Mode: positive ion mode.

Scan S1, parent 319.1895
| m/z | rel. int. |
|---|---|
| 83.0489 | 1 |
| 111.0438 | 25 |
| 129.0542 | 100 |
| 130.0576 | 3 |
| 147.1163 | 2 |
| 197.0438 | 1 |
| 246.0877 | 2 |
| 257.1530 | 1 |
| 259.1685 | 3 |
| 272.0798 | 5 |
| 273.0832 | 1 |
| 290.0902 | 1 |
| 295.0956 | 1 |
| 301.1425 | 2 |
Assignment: The ion is C19H27O4+. Estimated probability 0.97. Retention 5.0 min.
Annotated peaks: 111.0438 C6H7O2+; 129.0542 C6H9O3+

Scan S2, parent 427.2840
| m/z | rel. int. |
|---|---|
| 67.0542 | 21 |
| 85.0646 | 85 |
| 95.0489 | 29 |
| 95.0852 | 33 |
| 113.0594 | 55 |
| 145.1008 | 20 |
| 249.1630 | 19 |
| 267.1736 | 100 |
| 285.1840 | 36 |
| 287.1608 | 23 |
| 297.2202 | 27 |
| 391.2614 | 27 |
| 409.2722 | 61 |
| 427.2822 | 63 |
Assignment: The ion is C27H39O4+. Likely class: Steroids and steroid derivatives. Estimated probability 0.99. Retention 5.0 min.
Annotated peaks: 67.0542 C5H7+; 85.0646 C5H9O+; 95.0489 C6H7O+; 95.0852 C7H11+; 113.0594 C6H9O2+; 145.1008 C11H13+; 249.1630 C19H21+; 267.1736 C19H23O+; 285.1840 C19H25O2+; 297.2202 C21H29O+; 391.2614 C27H35O2+ loss of 2 H2O; 409.2722 C27H37O3+ loss of H2O; 427.2822 C27H39O4+ precursor

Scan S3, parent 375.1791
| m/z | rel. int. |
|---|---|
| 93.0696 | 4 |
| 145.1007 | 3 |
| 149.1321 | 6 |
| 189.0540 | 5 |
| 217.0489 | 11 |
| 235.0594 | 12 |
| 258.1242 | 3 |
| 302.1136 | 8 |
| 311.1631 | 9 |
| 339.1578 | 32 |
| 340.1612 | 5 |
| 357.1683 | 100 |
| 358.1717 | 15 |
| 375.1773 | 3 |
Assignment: The ion is C21H27O6+. Estimated probability 1.00. Retention 5.0 min.
Annotated peaks: 93.0696 C7H9+; 149.1321 C11H17+; 189.0540 C11H9O3+; 217.0489 C12H9O4+; 235.0594 C12H11O5+; 311.1631 C20H23O3+ loss of CH2O2 + H2O; 339.1578 C21H23O4+ loss of 2 H2O; 357.1683 C21H25O5+ loss of H2O; 375.1773 C21H27O6+ precursor

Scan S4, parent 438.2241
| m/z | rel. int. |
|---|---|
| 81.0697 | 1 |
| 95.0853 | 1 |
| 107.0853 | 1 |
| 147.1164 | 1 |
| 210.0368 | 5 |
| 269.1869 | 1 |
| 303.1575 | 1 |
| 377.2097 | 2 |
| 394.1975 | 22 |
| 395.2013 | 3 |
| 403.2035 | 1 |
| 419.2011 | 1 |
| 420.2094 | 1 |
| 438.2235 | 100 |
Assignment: Ion C24H33NNaO5+, likely [M+Na]+ of C24H33NO5; structure open. Estimated probability 0.92. Retention 5.0 min.
Annotated peaks: 81.0697 C6H9+; 147.1164 C11H15+; 210.0368 C7H9NNaO5+; 303.1575 C18H23O4+; 394.1975 C22H29NNaO4+ loss of C2H4O; 438.2235 C24H33NNaO5+ precursor

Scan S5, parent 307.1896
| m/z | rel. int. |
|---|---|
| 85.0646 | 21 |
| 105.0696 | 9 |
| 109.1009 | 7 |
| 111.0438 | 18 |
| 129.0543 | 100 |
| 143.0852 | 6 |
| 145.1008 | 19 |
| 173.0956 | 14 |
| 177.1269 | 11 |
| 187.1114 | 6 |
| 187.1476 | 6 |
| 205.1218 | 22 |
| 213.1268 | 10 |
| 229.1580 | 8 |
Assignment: The ion is C18H27O4+. Estimated probability 1.00. Retention 5.0 min.
Annotated peaks: 85.0646 C5H9O+; 105.0696 C8H9+; 109.1009 C8H13+; 111.0438 C6H7O2+; 129.0543 C6H9O3+; 143.0852 C11H11+; 145.1008 C11H13+; 173.0956 C12H13O+; 177.1269 C12H17O+; 187.1114 C13H15O+; 187.1476 C14H19+; 205.1218 C13H17O2+; 213.1268 C15H17O+ loss of C3H10O3; 229.1580 C16H21O+ loss of C2H6O3

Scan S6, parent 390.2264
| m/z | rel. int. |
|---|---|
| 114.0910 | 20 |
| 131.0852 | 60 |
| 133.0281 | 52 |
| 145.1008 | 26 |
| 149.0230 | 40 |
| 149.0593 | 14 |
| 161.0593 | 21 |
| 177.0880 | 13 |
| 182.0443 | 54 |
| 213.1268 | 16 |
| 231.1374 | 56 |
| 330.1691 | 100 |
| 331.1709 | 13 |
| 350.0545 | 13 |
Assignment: The ion is C22H32NO5+. Estimated probability 1.00. Retention 5.0 min.
Annotated peaks: 114.0910 C6H12NO+; 131.0852 C10H11+; 133.0281 C8H5O2+; 145.1008 C11H13+; 149.0230 C8H5O3+; 149.0593 C9H9O2+; 161.0593 C10H9O2+; 182.0443 C8H8NO4+; 213.1268 C15H17O+; 231.1374 C15H19O2+; 330.1691 C19H24NO4+ loss of C3H8O

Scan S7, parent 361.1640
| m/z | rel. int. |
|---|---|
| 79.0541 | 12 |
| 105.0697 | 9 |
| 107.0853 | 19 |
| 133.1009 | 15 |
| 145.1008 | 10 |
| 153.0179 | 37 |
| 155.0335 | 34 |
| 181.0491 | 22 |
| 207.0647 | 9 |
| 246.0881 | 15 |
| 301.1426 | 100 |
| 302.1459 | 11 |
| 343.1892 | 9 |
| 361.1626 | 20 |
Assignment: Ion C20H25O6+, likely [M+H]+ of C20H24O6; structure open. Estimated probability 0.94. Retention 5.0 min.
Annotated peaks: 79.0541 C6H7+; 105.0697 C8H9+; 107.0853 C8H11+; 133.1009 C10H13+; 145.1008 C11H13+; 153.0179 C7H5O4+; 155.0335 C7H7O4+; 181.0491 C9H9O4+; 207.0647 C11H11O4+; 246.0881 C14H14O4+•; 301.1426 C18H21O4+ loss of C2H4O2; 361.1626 C20H25O6+ precursor

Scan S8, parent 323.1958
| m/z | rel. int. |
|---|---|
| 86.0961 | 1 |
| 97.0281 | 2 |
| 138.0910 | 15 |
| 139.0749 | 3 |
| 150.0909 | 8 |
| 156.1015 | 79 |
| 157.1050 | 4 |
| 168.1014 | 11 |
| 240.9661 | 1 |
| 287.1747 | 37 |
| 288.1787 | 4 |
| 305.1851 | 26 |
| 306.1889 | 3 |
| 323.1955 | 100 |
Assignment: Ion formula probably C17H27N2O4+. Estimated probability 0.82. Retention 5.0 min.
Annotated peaks: 138.0910 C8H12NO+; 150.0909 C9H12NO+; 156.1015 C8H14NO2+; 168.1014 C9H14NO2+; 287.1747 C17H23N2O2+ loss of 2 H2O; 305.1851 C17H25N2O3+ loss of H2O; 323.1955 C17H27N2O4+ precursor

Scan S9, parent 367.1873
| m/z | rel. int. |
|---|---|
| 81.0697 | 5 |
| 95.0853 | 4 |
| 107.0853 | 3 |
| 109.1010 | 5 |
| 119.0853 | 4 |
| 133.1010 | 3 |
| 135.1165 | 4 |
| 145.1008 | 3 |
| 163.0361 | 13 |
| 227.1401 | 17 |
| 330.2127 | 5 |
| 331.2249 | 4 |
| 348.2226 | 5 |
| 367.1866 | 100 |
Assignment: Ion C21H28NaO4+, likely [M+Na]+ of C21H28O4; structure open. Estimated probability 0.96. Retention 4.9 min.
Structure candidates for C21H28O4 [M+Na]+, most likely first: CC1CC2=C(CC3C(C)(CCC4C(C)(C)C=CC(=O)C43C)O2)C(=O)O1, p=4%; CC1CC(=O)C2=C(O1)OC1(C)CCC3C(C)(C)C=CC(=O)C3(C)C1C2, p=4%; CC(C=O)=CCCC(C)C1=CCC2(C)OC3=C(CC12)C(=O)CCC3O, p=3%; other, p=89%
Annotated peaks: 81.0697 C6H9+; 95.0853 C7H11+; 107.0853 C8H11+; 109.1010 C8H13+; 119.0853 C9H11+; 133.1010 C10H13+; 135.1165 C10H15+; 145.1008 C11H13+; 163.0361 C7H8NaO3+; 227.1401 C14H20NaO+; 367.1866 C21H28NaO4+ precursor

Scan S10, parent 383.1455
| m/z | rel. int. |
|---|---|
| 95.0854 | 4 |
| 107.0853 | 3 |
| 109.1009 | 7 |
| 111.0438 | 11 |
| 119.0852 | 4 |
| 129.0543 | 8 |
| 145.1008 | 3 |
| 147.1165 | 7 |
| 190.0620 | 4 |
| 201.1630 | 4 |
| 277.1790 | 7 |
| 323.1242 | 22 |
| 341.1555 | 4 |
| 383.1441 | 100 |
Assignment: Ion C20H24NaO6+, likely [M+Na]+ of C20H24O6; structure open. Estimated probability 0.95. Retention 5.0 min.
Annotated peaks: 95.0854 C7H11+; 107.0853 C8H11+; 109.1009 C8H13+; 111.0438 C6H7O2+; 119.0852 C9H11+; 129.0543 C6H9O3+; 145.1008 C11H13+; 147.1165 C11H15+; 190.0620 C11H10O3+•; 201.1630 C15H21+; 323.1242 C18H20NaO4+ loss of C2H4O2; 383.1441 C20H24NaO6+ precursor

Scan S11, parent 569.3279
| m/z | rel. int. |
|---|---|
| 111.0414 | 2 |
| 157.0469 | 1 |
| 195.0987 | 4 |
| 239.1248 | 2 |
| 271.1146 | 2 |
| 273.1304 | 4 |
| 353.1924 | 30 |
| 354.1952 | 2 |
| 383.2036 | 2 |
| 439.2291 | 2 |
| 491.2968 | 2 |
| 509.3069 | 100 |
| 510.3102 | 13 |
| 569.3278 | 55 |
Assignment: Ion C28H50NaO10+, likely [M+Na]+ of C28H50O10; structure open. Likely class: Prenol lipids. Estimated probability 0.99. Retention 5.0 min.
Structure candidates for C28H50O10 [M+Na]+, most likely first: Cosmosporaside H, CC(=O)OC(CC(O)C(C)(O)CCC=C(C)C)C(C)=CCOC(C(O)CO)C(O)C(CO)OCC=C(C)C, p=18%; other, p=82%
Annotated peaks: 195.0987 C9H16NaO3+; 353.1924 C17H30NaO6+; 509.3069 C26H46NaO8+ loss of C2H4O2; 569.3278 C28H50NaO10+ precursor

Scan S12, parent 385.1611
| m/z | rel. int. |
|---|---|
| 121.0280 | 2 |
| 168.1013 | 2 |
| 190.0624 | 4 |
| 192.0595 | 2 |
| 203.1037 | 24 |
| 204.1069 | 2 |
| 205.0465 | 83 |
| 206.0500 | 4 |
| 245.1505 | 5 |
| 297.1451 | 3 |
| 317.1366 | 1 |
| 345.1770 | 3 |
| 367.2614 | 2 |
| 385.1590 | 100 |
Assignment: Ion C20H26NaO6+, likely [M+Na]+ of C20H26O6; structure open. Estimated probability 0.98. Retention 5.0 min.
Annotated peaks: 203.1037 C11H16NaO2+; 205.0465 C9H10NaO4+; 245.1505 C14H22NaO2+; 385.1590 C20H26NaO6+ precursor

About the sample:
Sample origin: Alternaria
Instrument: Q Exactive
Sample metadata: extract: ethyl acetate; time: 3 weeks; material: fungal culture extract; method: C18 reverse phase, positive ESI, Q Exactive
Project: Chemical and Genetic Fungal Diversity
Tags: LCMS, ALTERNARIA
